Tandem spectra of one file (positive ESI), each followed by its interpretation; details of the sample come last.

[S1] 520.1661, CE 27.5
strong (>30%): 205.0495 [C11H9O4+] 323.0760 [C15H15O8+]
medium (5-30%): 69.0343 [C4H5O+] 85.0290 [C4H5O2+] 97.0288 [C5H5O2+] 127.0391 [C6H7O3+] 131.0493 [C9H7O+] 137.0233 [C7H5O3+] 145.0492 [C6H9O4+] 159.0442 [C10H7O2+] 163.0391 [C9H7O3+] 177.0547 [C10H9O3+] 189.0546 [C11H9O3+] 201.0543 [C12H9O3+] 207.0291 [C10H7O5+] 217.0495 [C12H9O4+] 259.0604 [C14H11O5+] 277.0708 [C14H13O6+] 341.0872 [C15H17O9+]
weak (<5%): 57.0344 61.0292 [C2H5O2+] 81.0343 135.0443 149.0597 [C9H9O2+] 161.0226 185.0600 187.0392 197.0593 203.0333 213.0558 215.0707 229.0497 [C13H9O4+] 231.0659 243.0651 245.0443 [C13H9O5+] 295.0831
Call: C21H30NO14+; most likely C21H26O14 as [M+NH4]+. No structure assigned. Estimated probability 0.99.

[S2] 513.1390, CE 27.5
strong (>30%): 85.0291 [C4H5O2+] 333.0756 [C20H13O5+] 351.0860 [C20H15O6+]
medium (5-30%): 69.0343 [C4H5O+] 97.0288 [C5H5O2+] 127.0392 [C6H7O3+] 175.0391 [C10H7O3+] 177.0549 [C10H9O3+] 259.0759 [C18H11O2+] 277.0854 [C18H13O3+] 287.0699 [C19H11O3+] 305.0808 [C19H13O4+] 315.0648 [C20H11O4+] 316.0730 345.0755 [C21H13O5+] 357.0747 375.0862 [C22H15O6+]
weak (<5%): 57.0343 61.0292 81.0342 [C5H5O+] 99.0444 109.0288 [C6H5O2+] 121.0284 [C7H5O2+] 145.0495 147.0443 231.0796 263.0704 288.0771 291.0663 [C18H11O4+] 329.0800 332.0685 334.0784 339.0658 361.0703 399.0859 423.0869
Call: C26H25O11+; most likely C26H24O11 as [M+H]+. No structure assigned. Estimated probability 0.98.

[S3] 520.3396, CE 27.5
strong (>30%): 86.0970 [C5H12N+] 104.1074 [C5H14NO+] 125.0000 [C2H6O4P+] 184.0733 [C5H15NO4P+]
medium (5-30%): 60.0816 [C3H10N+] 71.0737 502.3289 [C26H49NO6P+ (loss of H2O)] 520.3395 [C26H51NO7P+ precursor]
weak (<5%): 67.0551 [C5H7+] 81.0706 95.0860 98.9846
Call: [M+H]+ of LPC 18:2, C26H50NO7P (rule-based lipid annotation). The chain is known only by its carbons and double bonds.

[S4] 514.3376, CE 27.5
strong (>30%): 67.0551 [C5H7+] 79.0549 [C6H7+] 81.0341 [C5H5O+] 81.0706 [C6H9+] 91.0548 [C7H7+] 93.0705 [C7H9+] 149.1327 [C11H17+] 193.1225 [C12H17O2+] 211.1332 [C12H19O3+] 269.1745 [C15H25O4+] 285.1696 [C15H25O5+] 479.3003 [C27H43O7+ (loss of H2O + NH3)]
medium (5-30%): 55.0552 [C4H7+] 57.0343 [C3H5O+] 69.0708 [C5H9+] 83.0498 [C5H7O+] 83.0863 [C6H11+] 85.0290 [C4H5O2+] 95.0499 [C6H7O+] 95.0861 [C7H11+] 97.0654 [C6H9O+] 105.0703 [C8H9+] 107.0859 [C8H11+] 111.0808 [C7H11O+] 119.0859 [C9H11+] 121.1015 [C9H13+] 129.0698 [C10H9+] 131.0859 [C10H11+] 133.1013 [C10H13+] 135.1169 [C10H15+] 145.1014 [C11H13+] 147.1167 [C11H15+] 157.1013 [C12H13+] 159.1166 [C12H15+] 267.1592 [C15H23O4+] 461.2885
Call: C27H48NO8+; most likely C27H44O8 as [M+NH4]+. No structure assigned. Estimated probability 0.97.

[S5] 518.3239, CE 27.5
strong (>30%): 86.0970 [C5H12N+] 184.0732 [C5H15NO4P+]
medium (5-30%): 60.0816 [C3H10N+] 124.9999 [C2H6O4P+]
weak (<5%): 71.0736 98.9846 104.1073
Call: Fragments are those of a lysophosphatidylcholine. Mass fits LPC 18:3, C26H48NO7P, as [M+H]+. The chain is known only by its carbons and double bonds.

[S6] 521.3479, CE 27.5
strong (>30%): 81.0706 [C6H9+] 95.0861 [C7H11+] 105.0703 [C8H9+] 107.0859 [C8H11+] 119.0858 [C9H11+] 121.1015 [C9H13+] 467.3158 [C30H43O4+ (loss of 3 H2O)] 521.3487 [C30H49O7+ precursor]
medium (5-30%): 67.0551 [C5H7+] 69.0343 [C4H5O+] 69.0708 [C5H9+] 79.0549 [C6H7+] 91.0547 [C7H7+] 93.0704 [C7H9+] 109.1014 [C8H13+] 117.0704 [C9H9+] 131.0856 [C10H11+] 133.1013 [C10H13+] 135.1169 [C10H15+] 138.0550 143.0855 [C11H11+] 145.1012 [C11H13+] 147.1168 [C11H15+] 157.1013 [C12H13+] 159.1169 [C12H15+] 161.1324 [C12H17+] 169.1009 [C13H13+] 171.1167 [C13H15+] 173.1325 [C13H17+] 183.1166 [C14H15+] 185.1326 [C14H17+] 187.1478 [C14H19+] 197.1326 [C15H17+] 199.1478 [C15H19+] 449.3054 [C30H41O3+ (loss of H8O4)] 485.3266 [C30H45O5+ (loss of 2 H2O)]
Call: C30H49O7+; most likely C30H48O7 as [M+H]+. No structure assigned. Estimated probability 0.93.

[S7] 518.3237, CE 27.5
strong (>30%): 86.0970 [C5H12N+] 104.1073 [C5H14NO+] 184.0732 [C5H15NO4P+]
medium (5-30%): 60.0816 [C3H10N+] 71.0737 124.9999 [C2H6O4P+] 500.3131 [C26H47NO6P+ (loss of H2O)] 518.3236 [C26H49NO7P+ precursor]
weak (<5%): 67.0551 79.0547 81.0704 98.9845 [H4O4P+]
Call: Lipid: LPC 18:3 (C26H48NO7P, [M+H]+).

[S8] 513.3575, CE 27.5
strong (>30%): 513.3575 [C32H49O5+ precursor]
medium (5-30%): 55.0551 [C4H7+] 67.0550 [C5H7+] 69.0706 [C5H9+] 79.0549 [C6H7+] 81.0705 [C6H9+] 83.0861 [C6H11+] 91.0548 [C7H7+] 93.0704 [C7H9+] 95.0860 [C7H11+] 105.0703 [C8H9+] 107.0858 [C8H11+] 109.1015 [C8H13+] 117.0702 [C9H9+] 119.0857 [C9H11+] 129.0699 [C10H9+] 131.0856 [C10H11+] 133.1012 [C10H13+] 135.1167 [C10H15+] 143.0856 [C11H11+] 145.1011 [C11H13+] 147.1170 [C11H15+] 155.0854 [C12H11+] 157.1012 [C12H13+] 159.1168 [C12H15+] 169.1011 [C13H13+] 171.1167 [C13H15+] 173.1323 [C13H17+] 183.1171 [C14H15+] 185.1325 [C14H17+] 197.1323 [C15H17+] 209.1327 [C16H17+] 421.3098 [C29H41O2+ (loss of C3H8O3)] 439.3204 [C29H43O3+ (loss of C3H6O2)] 495.3459 [C32H47O4+ (loss of H2O)]
weak (<5%): 403.2997 [C29H39O+]
Call: Ion formula C32H49O5+; adduct and structure open. Estimated probability 0.99.

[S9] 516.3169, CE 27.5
strong (>30%): 67.0550 [C5H7+] 105.0704 [C8H9+] 109.1016 [C8H13+] 121.1013 [C9H13+] 301.2159 319.2266 [C20H31O3+]
medium (5-30%): 55.0551 [C4H7+] 69.0342 [C4H5O+] 69.0706 [C5H9+] 70.9641 79.0549 [C6H7+] 81.0705 [C6H9+] 85.0290 [C4H5O2+] 91.0547 [C7H7+] 93.0705 [C7H9+] 95.0497 [C6H7O+] 95.0860 [C7H11+] 107.0860 [C8H11+] 119.0856 [C9H11+] 123.1167 [C9H15+] 131.0855 [C10H11+] 133.1013 [C10H13+] 135.1167 [C10H15+] 137.0962 [C9H13O+] 143.0859 [C11H11+] 145.1009 [C11H13+] 155.1067 [C9H15O2+] 157.1014 [C12H13+] 159.1172 [C12H15+] 161.0960 [C11H13O+] 163.1119 [C11H15O+] 165.0912 [C10H13O2+] 173.1331 [C13H17+] 255.2100 [C19H27+] 283.2047 335.0550
Call: C26H46NO9+; most likely C26H42O9 as [M+NH4]+. No structure assigned. Estimated probability 0.94.

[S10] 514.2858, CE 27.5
strong (>30%): 71.0863 [C5H11+] 85.0290 [C4H5O2+] 99.0809 [C6H11O+] 173.1537 [C10H21O2+]
medium (5-30%): 61.0293 [C2H5O2+] 69.0342 [C4H5O+] 69.0707 [C5H9+] 97.0289 [C5H5O2+] 109.0290 [C6H5O2+] 127.0391 [C6H7O3+] 129.1275 [C8H17O+] 145.0496 [C6H9O4+] 163.0602 [C6H11O5+]
weak (<5%): 55.0187 57.0343 73.0291 81.0342 [C5H5O+] 81.0704 91.0395 99.0443 121.1012 155.1432
Call: C22H44NO12+; most likely C22H40O12 as [M+NH4]+. No structure assigned. Estimated probability 0.99.

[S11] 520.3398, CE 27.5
strong (>30%): 86.0970 [C5H12N+] 184.0733 [C5H15NO4P+]
medium (5-30%): 60.0816 [C3H10N+] 124.9999 [C2H6O4P+]
weak (<5%): 71.0737 98.9846 104.1073
Call: LPC 18:2, C26H50NO7P, [M+H]+; lysophosphatidylcholine by its class-specific fragments. Double-bond position and branching are not determined.

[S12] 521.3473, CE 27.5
strong (>30%): 81.0705 [C6H9+] 95.0860 [C7H11+] 105.0703 [C8H9+] 107.0859 [C8H11+] 119.0858 [C9H11+] 521.3470 [C30H49O7+ precursor]
medium (5-30%): 67.0550 [C5H7+] 69.0707 [C5H9+] 79.0548 [C6H7+] 85.0291 [C4H5O2+] 91.0548 [C7H7+] 93.0705 [C7H9+] 99.0446 [C5H7O2+] 107.0494 [C7H7O+] 109.1015 [C8H13+] 117.0700 [C9H9+] 121.1014 [C9H13+] 131.0857 [C10H11+] 133.1012 [C10H13+] 135.1169 [C10H15+] 137.0599 [C8H9O2+] 143.0854 [C11H11+] 145.1013 [C11H13+] 147.1168 [C11H15+] 157.1010 [C12H13+] 159.1169 [C12H15+] 161.1327 [C12H17+] 171.1168 [C13H15+] 173.1325 [C13H17+] 185.1326 [C14H17+] 187.1483 [C14H19+] 199.1477 [C15H19+] 342.1423 449.3037 467.3154 [C30H43O4+ (loss of 3 H2O)] 485.3254 [C30H45O5+ (loss of 2 H2O)]
Call: C30H49O7+; most likely C30H48O7 as [M+H]+. No structure assigned. Estimated probability 0.94.

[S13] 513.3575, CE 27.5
strong (>30%): 513.3575 [C32H49O5+ precursor]
medium (5-30%): 55.0551 [C4H7+] 67.0550 [C5H7+] 69.0707 [C5H9+] 79.0549 [C6H7+] 81.0705 [C6H9+] 83.0862 [C6H11+] 91.0548 [C7H7+] 93.0704 [C7H9+] 95.0861 [C7H11+] 105.0703 [C8H9+] 107.0860 [C8H11+] 117.0700 [C9H9+] 119.0858 [C9H11+] 129.0700 [C10H9+] 131.0857 [C10H11+] 133.1012 [C10H13+] 143.0856 [C11H11+] 145.1012 [C11H13+] 155.0857 [C12H11+] 157.1012 [C12H13+] 159.1171 [C12H15+] 169.1011 [C13H13+] 171.1170 [C13H15+] 173.1326 [C13H17+] 181.1015 [C14H13+] 183.1169 [C14H15+] 185.1327 [C14H17+] 195.1168 [C15H15+] 197.1325 [C15H17+] 199.1483 [C15H19+] 211.1479 [C16H19+] 403.2998 [C29H39O+] 421.3100 [C29H41O2+ (loss of C3H8O3)] 439.3220 [C29H43O3+ (loss of C3H6O2)] 495.3460 [C32H47O4+ (loss of H2O)]
Call: Ion formula C32H49O5+; adduct and structure open. Estimated probability 0.99.

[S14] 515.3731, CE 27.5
strong (>30%): 67.0550 [C5H7+] 79.0549 [C6H7+] 81.0705 [C6H9+] 91.0547 [C7H7+] 93.0704 [C7H9+] 107.0859 [C8H11+] 135.1169 [C10H15+] 515.3731 [C32H51O5+ precursor]
medium (5-30%): 55.0551 [C4H7+] 57.0343 [C3H5O+] 69.0706 [C5H9+] 83.0497 [C5H7O+] 83.0861 [C6H11+] 95.0497 [C6H7O+] 95.0861 [C7H11+] 97.0651 [C6H9O+] 97.1017 [C7H13+] 105.0703 [C8H9+] 109.1016 [C8H13+] 117.0699 [C9H9+] 119.0859 [C9H11+] 121.1014 [C9H13+] 131.0859 [C10H11+] 133.1015 [C10H13+] 143.0853 [C11H11+] 145.1011 [C11H13+] 147.1172 [C11H15+] 157.1014 [C12H13+] 159.1168 [C12H15+] 173.1328 [C13H17+] 423.3264 [C29H43O2+ (loss of C3H8O3)] 497.3654
weak (<5%): 53.0394 [C4H5+] 149.1327 [C11H17+] 181.1220 [C11H17O2+] 261.2222 [C18H29O+]
Call: Ion formula C32H51O5+; adduct and structure open. Estimated probability 0.99.

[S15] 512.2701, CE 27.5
strong (>30%): 93.0704 [C7H9+] 135.1169 [C10H15+]
medium (5-30%): 69.0342 [C4H5O+] 79.0548 [C6H7+] 81.0706 [C6H9+] 85.0290 [C4H5O2+] 91.0547 [C7H7+] 97.0289 [C5H5O2+] 107.0860 [C8H11+] 121.1013 [C9H13+] 127.0390 [C6H7O3+] 145.0498 [C6H9O4+] 153.1273 [C10H17O+] 163.0605 [C6H11O5+] 167.1071 [C10H15O2+]
weak (<5%): 53.0393 59.0499 67.0550 69.0703 81.0341 95.0495 95.0860 [C7H11+] 97.0654 109.0284 109.1015 119.0858 123.1169 [C9H15+] 124.0396 139.1114 149.0967 152.0709 153.0188 183.1017 [C10H15O3+] 297.1682 315.1812 325.1133
Call: C22H42NO12+; most likely C22H38O12 as [M+NH4]+. No structure assigned. Estimated probability 0.96.

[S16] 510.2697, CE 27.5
strong (>30%): 107.0496 [C7H7O+] 137.0597 [C8H9O2+] 313.1796 [C20H25O3+]
medium (5-30%): 69.0341 [C4H5O+] 81.0706 [C6H9+] 85.0290 [C4H5O2+] 91.0549 [C7H7+] 97.0288 [C5H5O2+] 133.0651 [C9H9O+] 147.0804 [C10H11O+] 187.1115 [C13H15O+] 189.1273 [C13H17O+]
weak (<5%): 55.0550 57.0343 67.0549 69.0706 73.0291 79.0549 81.0340 93.0703 95.0859 105.0702 107.0857 119.0856 121.0647 [C8H9O+] 121.1013 122.0366 127.0392 138.0631 145.0497 145.0649 147.0442 167.0700 [C9H11O3+] 177.0909 219.1380 [C14H19O2+] 285.0747
Call: C26H40NO9+; most likely C26H36O9 as [M+NH4]+. No structure assigned. Estimated probability 0.96.

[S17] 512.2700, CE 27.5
strong (>30%): 85.0291 [C4H5O2+] 153.1274 [C10H17O+]
medium (5-30%): 69.0343 [C4H5O+] 71.0499 [C4H7O+] 81.0705 [C6H9+] 93.0704 [C7H9+] 97.0290 [C5H5O2+] 107.0859 [C8H11+] 127.0390 [C6H7O3+] 135.1169 [C10H15+] 145.0495 [C6H9O4+] 163.0601 [C6H11O5+]
weak (<5%): 57.0343 61.0293 73.0655 79.0549 81.0341 109.0287 170.0577
Call: C22H42NO12+; most likely C22H38O12 as [M+NH4]+. No structure assigned. Estimated probability 0.97.

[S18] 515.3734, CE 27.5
strong (>30%): 515.3736 [C32H51O5+ precursor]
medium (5-30%): 55.0551 [C4H7+] 67.0550 [C5H7+] 69.0707 [C5H9+] 79.0549 [C6H7+] 81.0706 [C6H9+] 91.0548 [C7H7+] 93.0704 [C7H9+] 95.0860 [C7H11+] 105.0703 [C8H9+] 107.0860 [C8H11+] 117.0703 [C9H9+] 119.0859 [C9H11+] 121.1015 [C9H13+] 129.0701 [C10H9+] 131.0857 [C10H11+] 133.1014 [C10H13+] 143.0855 [C11H11+] 145.1013 [C11H13+] 157.1013 [C12H13+] 159.1172 [C12H15+] 169.1010 [C13H13+] 171.1166 [C13H15+] 173.1324 [C13H17+] 423.3257 [C29H43O2+ (loss of C3H8O3)] 497.3634 [C32H49O4+ (loss of H2O)]
weak (<5%): 57.0343 [C3H5O+] 83.0861 [C6H11+] 109.1018 [C8H13+] 135.1173 [C10H15+] 147.1172 [C11H15+] 155.0856 [C12H11+] 185.1325 [C14H17+] 187.1484 [C14H19+] 199.1487 [C15H19+] 405.3158 [C29H41O+]
Call: Ion formula C32H51O5+; adduct and structure open. Estimated probability 0.99.

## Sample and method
Source given for the study: Carya illinoinensis
Mass spectrometer: Q Exactive
Study: Reference metabolome of Carya illinoinensis, several tissues, redundant spectra removed
